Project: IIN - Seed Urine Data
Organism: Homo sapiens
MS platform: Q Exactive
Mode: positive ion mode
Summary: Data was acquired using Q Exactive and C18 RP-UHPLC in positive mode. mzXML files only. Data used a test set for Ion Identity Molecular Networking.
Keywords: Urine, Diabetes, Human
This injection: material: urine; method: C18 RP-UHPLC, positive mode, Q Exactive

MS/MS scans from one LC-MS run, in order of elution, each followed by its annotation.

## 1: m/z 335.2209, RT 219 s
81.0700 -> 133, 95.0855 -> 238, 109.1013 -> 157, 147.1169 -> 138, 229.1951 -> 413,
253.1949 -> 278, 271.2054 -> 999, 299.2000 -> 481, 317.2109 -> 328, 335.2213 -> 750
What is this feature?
Ion formula C20H31O4+; adduct and structure open.
Peak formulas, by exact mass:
  m/z 81.0700 C6H9+
  m/z 95.0855 C7H11+
  m/z 109.1013 C8H13+
  m/z 147.1169 C11H15+
  m/z 229.1951 C17H25+
  m/z 253.1949 C19H25+ (loss of CH6O4)
  m/z 271.2054 C19H27O+ (loss of CH2O2 + H2O)
  m/z 299.2000 C20H27O2+ (loss of 2 H2O)
  m/z 317.2109 C20H29O3+ (loss of H2O)
  m/z 335.2213 C20H31O4+ (precursor)

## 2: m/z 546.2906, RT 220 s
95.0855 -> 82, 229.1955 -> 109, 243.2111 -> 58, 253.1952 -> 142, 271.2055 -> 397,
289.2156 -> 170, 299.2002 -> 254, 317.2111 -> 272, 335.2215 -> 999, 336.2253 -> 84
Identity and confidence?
C26H44NO11+; most likely C26H40O11 as [M+NH4]+. No structure assigned.
Peak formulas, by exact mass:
  m/z 95.0855 C7H11+
  m/z 229.1955 C17H25+
  m/z 243.2111 C18H27+
  m/z 253.1952 C19H25+
  m/z 271.2055 C19H27O+
  m/z 289.2156 C19H29O2+
  m/z 299.2002 C20H27O2+
  m/z 317.2111 C20H29O3+
  m/z 335.2215 C20H31O4+

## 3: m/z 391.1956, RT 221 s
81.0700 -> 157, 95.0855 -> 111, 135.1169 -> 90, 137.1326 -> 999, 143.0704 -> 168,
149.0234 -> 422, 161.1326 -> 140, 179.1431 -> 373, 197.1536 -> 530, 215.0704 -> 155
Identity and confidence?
C18H31O9+; most likely C18H30O9 as [M+H]+. No structure assigned.
Peak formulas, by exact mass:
  m/z 81.0700 C6H9+
  m/z 95.0855 C7H11+
  m/z 135.1169 C10H15+
  m/z 137.1326 C10H17+
  m/z 143.0704 C7H11O3+
  m/z 149.0234 C8H5O3+
  m/z 161.1326 C12H17+
  m/z 179.1431 C12H19O+
  m/z 197.1536 C12H21O2+
  m/z 215.0704 C13H11O3+

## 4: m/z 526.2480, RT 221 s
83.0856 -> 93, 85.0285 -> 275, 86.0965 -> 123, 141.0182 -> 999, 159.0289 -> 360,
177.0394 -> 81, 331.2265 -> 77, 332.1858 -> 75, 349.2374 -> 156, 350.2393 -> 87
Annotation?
C22H40NO13+; most likely C22H36O13 as [M+NH4]+. No structure assigned.
Peak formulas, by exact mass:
  m/z 83.0856 C6H11+
  m/z 85.0285 C4H5O2+
  m/z 141.0182 C6H5O4+
  m/z 159.0289 C6H7O5+
  m/z 177.0394 C6H9O6+
  m/z 331.2265 C21H31O3+
  m/z 332.1858 C19H26NO4+
  m/z 349.2374 C21H33O4+

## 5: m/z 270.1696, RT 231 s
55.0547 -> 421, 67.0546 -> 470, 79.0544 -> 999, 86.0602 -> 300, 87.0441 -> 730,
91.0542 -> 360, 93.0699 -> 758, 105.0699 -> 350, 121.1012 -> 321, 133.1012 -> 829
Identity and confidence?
Ion formula probably C14H24NO4+.
Peak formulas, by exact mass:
  m/z 55.0547 C4H7+
  m/z 67.0546 C5H7+
  m/z 79.0544 C6H7+
  m/z 87.0441 C4H7O2+
  m/z 91.0542 C7H7+
  m/z 93.0699 C7H9+
  m/z 105.0699 C8H9+
  m/z 121.1012 C9H13+
  m/z 133.1012 C10H13+

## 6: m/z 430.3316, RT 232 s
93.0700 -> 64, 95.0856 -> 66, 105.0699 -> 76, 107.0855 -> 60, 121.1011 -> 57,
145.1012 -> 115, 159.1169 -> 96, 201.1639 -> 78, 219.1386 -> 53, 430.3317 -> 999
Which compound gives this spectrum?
Ion formula C27H44NO3+; adduct and structure open.
Peak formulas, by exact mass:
  m/z 93.0700 C7H9+
  m/z 95.0856 C7H11+
  m/z 105.0699 C8H9+
  m/z 107.0855 C8H11+
  m/z 121.1011 C9H13+
  m/z 145.1012 C11H13+
  m/z 159.1169 C12H15+
  m/z 201.1639 C15H21+
  m/z 219.1386 C14H19O2+
  m/z 430.3317 C27H44NO3+ (precursor)

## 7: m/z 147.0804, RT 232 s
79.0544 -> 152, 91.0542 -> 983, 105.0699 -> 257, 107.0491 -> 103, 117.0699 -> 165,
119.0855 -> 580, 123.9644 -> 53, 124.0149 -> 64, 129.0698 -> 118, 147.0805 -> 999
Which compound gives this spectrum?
Ion formula C10H11O+; adduct and structure open.
Peak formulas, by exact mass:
  m/z 79.0544 C6H7+ (loss of C4H4O)
  m/z 91.0542 C7H7+ (loss of C3H4O)
  m/z 105.0699 C8H9+ (loss of C2H2O)
  m/z 107.0491 C7H7O+ (loss of C3H4)
  m/z 117.0699 C9H9+ (loss of CH2O)
  m/z 119.0855 C9H11+ (loss of CO)
  m/z 129.0698 C10H9+ (loss of H2O)
  m/z 147.0805 C10H11O+ (precursor)

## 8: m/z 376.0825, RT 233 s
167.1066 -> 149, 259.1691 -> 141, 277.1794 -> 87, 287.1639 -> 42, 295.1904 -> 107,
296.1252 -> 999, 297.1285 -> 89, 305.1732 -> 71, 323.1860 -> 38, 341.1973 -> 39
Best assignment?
C16H19NNaO6S+; most likely C16H19NO6S as [M+Na]+. No structure assigned. Another ion of the same compound would help confirm this.
Peak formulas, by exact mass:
  m/z 167.1066 C10H15O2+
  m/z 296.1252 C16H19NNaO3+ (loss of SO3)

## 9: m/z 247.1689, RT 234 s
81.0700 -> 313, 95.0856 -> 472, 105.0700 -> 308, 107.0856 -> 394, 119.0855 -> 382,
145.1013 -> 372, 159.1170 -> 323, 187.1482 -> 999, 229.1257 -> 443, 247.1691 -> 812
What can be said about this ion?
Ion formula C16H23O2+; adduct and structure open.
Peak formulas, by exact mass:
  m/z 81.0700 C6H9+
  m/z 95.0856 C7H11+
  m/z 105.0700 C8H9+
  m/z 107.0856 C8H11+
  m/z 119.0855 C9H11+
  m/z 145.1013 C11H13+
  m/z 159.1170 C12H15+ (loss of C4H8O2)
  m/z 187.1482 C14H19+ (loss of C2H4O2)
  m/z 247.1691 C16H23O2+ (precursor)

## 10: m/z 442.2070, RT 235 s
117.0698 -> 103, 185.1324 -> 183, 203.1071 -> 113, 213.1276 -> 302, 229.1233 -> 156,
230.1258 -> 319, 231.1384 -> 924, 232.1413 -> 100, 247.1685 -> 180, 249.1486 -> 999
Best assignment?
C21H32NO9+; most likely C21H28O9 as [M+NH4]+. No structure assigned.
Peak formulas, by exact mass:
  m/z 117.0698 C9H9+
  m/z 185.1324 C14H17+
  m/z 203.1071 C13H15O2+
  m/z 213.1276 C15H17O+
  m/z 229.1233 C15H17O2+
  m/z 231.1384 C15H19O2+
  m/z 247.1685 C16H23O2+
  m/z 249.1486 C15H21O3+

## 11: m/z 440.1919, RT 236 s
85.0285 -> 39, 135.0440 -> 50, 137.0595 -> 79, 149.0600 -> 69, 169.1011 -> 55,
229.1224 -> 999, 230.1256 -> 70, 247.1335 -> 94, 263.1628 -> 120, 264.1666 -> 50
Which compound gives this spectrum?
C21H30NO9+; most likely C21H26O9 as [M+NH4]+. No structure assigned.
Peak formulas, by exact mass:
  m/z 135.0440 C8H7O2+
  m/z 137.0595 C8H9O2+
  m/z 149.0600 C9H9O2+
  m/z 169.1011 C13H13+
  m/z 229.1224 C15H17O2+
  m/z 247.1335 C15H19O3+

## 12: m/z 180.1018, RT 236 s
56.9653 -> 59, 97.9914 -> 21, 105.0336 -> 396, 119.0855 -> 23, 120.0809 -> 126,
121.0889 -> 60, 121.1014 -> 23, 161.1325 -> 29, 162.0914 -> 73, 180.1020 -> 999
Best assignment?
Ion formula C10H14NO2+; adduct and structure open. May be an in-source fragment.
Peak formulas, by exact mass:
  m/z 105.0336 C7H5O+ (loss of C3H9NO)
  m/z 119.0855 C9H11+ (loss of CH3NO2)
  m/z 120.0809 C8H10N+ (loss of C2H4O2)
  m/z 121.0889 C8H11N+•
  m/z 121.1014 C9H13+ (loss of CHNO2)
  m/z 162.0914 C10H12NO+ (loss of H2O)
  m/z 180.1020 C10H14NO2+ (precursor)
